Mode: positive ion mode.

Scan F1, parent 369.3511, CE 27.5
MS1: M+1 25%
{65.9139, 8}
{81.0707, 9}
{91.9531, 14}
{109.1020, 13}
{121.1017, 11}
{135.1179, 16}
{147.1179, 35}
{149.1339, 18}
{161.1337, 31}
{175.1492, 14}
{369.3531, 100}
Composition C27H45+; not identified further. Confidence 0.98. Retention time: 1083 s.
Possible structures for C27H44 [M+H]+ (probability): 0.26 CC(C)CCCC(C)C1CCC2C3=C(CCC21C)C1(C)CCCCC1=CC3; 0.74 something else

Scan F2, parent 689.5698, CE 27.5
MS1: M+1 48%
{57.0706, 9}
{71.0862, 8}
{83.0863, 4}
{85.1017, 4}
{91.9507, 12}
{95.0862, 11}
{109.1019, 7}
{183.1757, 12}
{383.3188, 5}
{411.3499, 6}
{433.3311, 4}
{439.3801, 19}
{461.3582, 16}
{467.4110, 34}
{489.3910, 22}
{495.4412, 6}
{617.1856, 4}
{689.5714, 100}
Best ion formula, uncertain: C41H78NaO6+. Retention time: 1086 s.

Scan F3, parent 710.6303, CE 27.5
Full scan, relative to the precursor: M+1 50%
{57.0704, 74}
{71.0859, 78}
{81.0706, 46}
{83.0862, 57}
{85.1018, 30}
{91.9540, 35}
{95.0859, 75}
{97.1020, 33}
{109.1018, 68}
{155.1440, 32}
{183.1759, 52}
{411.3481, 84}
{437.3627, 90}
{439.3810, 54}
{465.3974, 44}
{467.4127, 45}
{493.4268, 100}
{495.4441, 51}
[M+NH4]+ of TG 40:1, C43H80O6 (rule-based lipid annotation). Retention time: 1086 s.

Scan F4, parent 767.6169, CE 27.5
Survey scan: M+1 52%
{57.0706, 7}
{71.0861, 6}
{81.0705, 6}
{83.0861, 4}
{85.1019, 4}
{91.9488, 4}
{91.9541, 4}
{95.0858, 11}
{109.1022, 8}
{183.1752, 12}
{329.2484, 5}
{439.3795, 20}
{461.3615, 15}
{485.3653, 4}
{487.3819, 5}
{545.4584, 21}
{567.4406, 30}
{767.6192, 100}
Likely formula C47H84O6 ([M+Na]+, ion C47H84NaO6+). Likely class: Glycerolipids. Confidence 0.94. Retention time: 1086 s.

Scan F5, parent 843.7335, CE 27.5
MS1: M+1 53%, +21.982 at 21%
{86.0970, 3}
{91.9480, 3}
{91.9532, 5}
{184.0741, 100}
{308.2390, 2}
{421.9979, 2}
[M+H]+ of SM 44:1;O2, C49H99N2O6P (rule-based lipid annotation). Retention time: 1086 s.

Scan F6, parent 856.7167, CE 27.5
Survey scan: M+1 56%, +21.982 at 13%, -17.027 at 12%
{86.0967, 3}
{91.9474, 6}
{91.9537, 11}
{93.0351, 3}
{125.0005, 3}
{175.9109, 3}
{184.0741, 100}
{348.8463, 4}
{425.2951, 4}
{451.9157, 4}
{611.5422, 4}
ether phosphatidylcholine; PC O-42:2; C50H98NO7P; [M+H]+. Retention time: 1089 s.

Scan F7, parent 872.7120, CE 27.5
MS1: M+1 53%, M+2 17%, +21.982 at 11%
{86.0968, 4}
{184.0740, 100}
Likely formula C50H98NO8P ([M+H]+, ion C50H99NO8P+). Confidence 1.00. Retention time: 1091 s.

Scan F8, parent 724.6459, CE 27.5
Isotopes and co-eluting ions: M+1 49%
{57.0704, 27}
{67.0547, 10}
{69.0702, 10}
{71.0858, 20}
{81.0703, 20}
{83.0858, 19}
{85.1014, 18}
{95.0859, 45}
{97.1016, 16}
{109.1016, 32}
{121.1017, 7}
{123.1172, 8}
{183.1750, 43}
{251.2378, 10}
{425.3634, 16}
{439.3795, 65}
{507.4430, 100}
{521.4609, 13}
Lipid: TG 41:1 (C44H82O6, [M+NH4]+). Retention time: 1095 s.

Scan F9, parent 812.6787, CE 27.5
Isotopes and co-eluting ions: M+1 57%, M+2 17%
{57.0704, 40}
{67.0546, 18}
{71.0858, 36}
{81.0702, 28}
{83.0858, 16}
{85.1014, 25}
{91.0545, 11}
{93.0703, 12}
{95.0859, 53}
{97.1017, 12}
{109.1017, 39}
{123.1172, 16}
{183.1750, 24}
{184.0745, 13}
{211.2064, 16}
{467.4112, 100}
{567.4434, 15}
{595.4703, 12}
[M+NH4]+ of TG 48:6, C51H86O6 (rule-based lipid annotation). Retention time: 1095 s.

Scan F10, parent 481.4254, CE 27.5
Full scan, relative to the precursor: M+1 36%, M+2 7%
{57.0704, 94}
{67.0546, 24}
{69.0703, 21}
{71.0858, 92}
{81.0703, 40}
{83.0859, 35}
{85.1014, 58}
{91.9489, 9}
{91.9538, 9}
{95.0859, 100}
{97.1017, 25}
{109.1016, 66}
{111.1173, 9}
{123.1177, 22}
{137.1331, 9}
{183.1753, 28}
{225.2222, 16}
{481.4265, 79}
Best ion formula, uncertain: C30H57O4+. Retention time: 1095 s.

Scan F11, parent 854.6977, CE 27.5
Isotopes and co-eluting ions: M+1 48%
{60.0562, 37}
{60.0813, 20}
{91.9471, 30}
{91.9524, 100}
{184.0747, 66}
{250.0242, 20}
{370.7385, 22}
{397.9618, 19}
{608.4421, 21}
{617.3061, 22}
[M+H]+ of PC O-42:3, C50H96NO7P (rule-based lipid annotation). Sum composition; the individual chains are not resolved. Retention time: 1096 s.

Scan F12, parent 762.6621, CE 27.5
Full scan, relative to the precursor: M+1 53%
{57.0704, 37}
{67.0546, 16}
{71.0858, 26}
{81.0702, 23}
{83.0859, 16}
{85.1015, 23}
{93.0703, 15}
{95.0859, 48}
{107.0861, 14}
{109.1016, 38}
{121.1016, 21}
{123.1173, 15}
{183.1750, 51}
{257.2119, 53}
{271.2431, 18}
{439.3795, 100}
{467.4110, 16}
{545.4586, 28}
Level 3: TG 44:3 | C47H84O6 | [M+NH4]+. Retention time: 1099 s.

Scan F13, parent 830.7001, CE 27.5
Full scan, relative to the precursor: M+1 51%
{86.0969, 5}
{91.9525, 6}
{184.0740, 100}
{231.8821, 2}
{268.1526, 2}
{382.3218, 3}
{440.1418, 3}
Level 3: PC O-40:1 | C48H96NO7P | [M+H]+. Retention time: 1100 s.

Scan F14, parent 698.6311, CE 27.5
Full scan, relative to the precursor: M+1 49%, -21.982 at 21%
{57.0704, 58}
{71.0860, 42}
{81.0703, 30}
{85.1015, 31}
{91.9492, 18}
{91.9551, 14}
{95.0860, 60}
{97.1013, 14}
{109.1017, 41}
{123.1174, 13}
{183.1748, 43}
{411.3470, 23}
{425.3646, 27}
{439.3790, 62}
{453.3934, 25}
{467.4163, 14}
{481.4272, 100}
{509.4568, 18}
Level 3: TG 39:0 | C42H80O6 | [M+NH4]+. Retention time: 1101 s.

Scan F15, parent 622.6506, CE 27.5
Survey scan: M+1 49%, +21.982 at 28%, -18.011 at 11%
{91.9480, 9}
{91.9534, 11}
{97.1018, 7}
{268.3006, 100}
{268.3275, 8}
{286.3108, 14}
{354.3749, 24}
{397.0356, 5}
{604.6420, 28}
Likely formula C41H83NO2 ([M+H]+, ion C41H84NO2+). Likely class: Fatty Acyls. Confidence 0.97. Retention time: 1104 s.
Possible structures for C41H83NO2 [M+H]+ (probability): 0.19 CCCCCCCCCCCCCCCCCCCCCCC(=O)NC(C)C(O)CCCCCCCCCCCCCCC (in silico); 0.81 something else

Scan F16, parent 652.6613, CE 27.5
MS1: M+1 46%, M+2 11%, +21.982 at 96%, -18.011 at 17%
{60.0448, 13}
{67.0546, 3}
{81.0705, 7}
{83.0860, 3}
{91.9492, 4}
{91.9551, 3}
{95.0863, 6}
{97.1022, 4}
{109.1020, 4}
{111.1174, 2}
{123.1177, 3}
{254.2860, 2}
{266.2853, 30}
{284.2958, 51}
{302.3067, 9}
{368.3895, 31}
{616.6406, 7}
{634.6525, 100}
C42H85NO3, seen as [M+H]+: Cer 42:0;O2. Retention time: 1105 s.

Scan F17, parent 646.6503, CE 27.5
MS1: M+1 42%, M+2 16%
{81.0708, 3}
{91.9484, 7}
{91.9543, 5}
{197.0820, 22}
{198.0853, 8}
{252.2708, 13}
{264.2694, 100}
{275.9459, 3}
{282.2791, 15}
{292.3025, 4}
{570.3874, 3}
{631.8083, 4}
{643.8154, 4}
Lipid: Cer 18:1;O2/25:0 (C43H85NO3, [M+H-H2O]+). Retention time: 1105 s.

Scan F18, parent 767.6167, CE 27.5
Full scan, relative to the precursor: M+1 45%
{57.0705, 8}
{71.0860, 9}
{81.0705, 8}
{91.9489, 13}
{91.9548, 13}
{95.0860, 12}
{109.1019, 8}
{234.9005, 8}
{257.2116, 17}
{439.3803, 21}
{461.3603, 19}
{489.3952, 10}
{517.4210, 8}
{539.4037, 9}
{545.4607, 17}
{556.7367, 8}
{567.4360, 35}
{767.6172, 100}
Likely formula C47H84O6 ([M+Na]+, ion C47H84NaO6+). Likely class: Glycerolipids. Confidence 0.92. Retention time: 1107 s.

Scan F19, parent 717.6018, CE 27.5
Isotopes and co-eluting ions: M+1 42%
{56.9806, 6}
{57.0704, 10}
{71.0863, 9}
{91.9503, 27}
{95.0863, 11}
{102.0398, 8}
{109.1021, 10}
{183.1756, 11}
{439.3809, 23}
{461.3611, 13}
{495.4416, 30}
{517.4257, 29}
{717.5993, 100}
Likely formula C43H82O6 ([M+Na]+, ion C43H82NaO6+). Likely class: Glycerolipids. Confidence 0.95. Retention time: 1112 s.

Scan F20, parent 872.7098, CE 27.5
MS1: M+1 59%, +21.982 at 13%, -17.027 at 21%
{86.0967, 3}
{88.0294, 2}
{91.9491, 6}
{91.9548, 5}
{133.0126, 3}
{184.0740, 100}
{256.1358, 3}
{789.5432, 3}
[M+H]+ of PC 42:1, C50H98NO8P (rule-based lipid annotation). Retention time: 1115 s.

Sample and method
Source: Mus musculus
Mass spectrometer: Thermo Q Exactive Orbitrap
Treatment: dimethyl fumarate
Material: blood plasma
Medium: linoleic acid-enriched diet
Sample: chromatography: Reversed phase; Thermo Acclaim C30 (150 x 2.1mm,3um); diet: LA
Title: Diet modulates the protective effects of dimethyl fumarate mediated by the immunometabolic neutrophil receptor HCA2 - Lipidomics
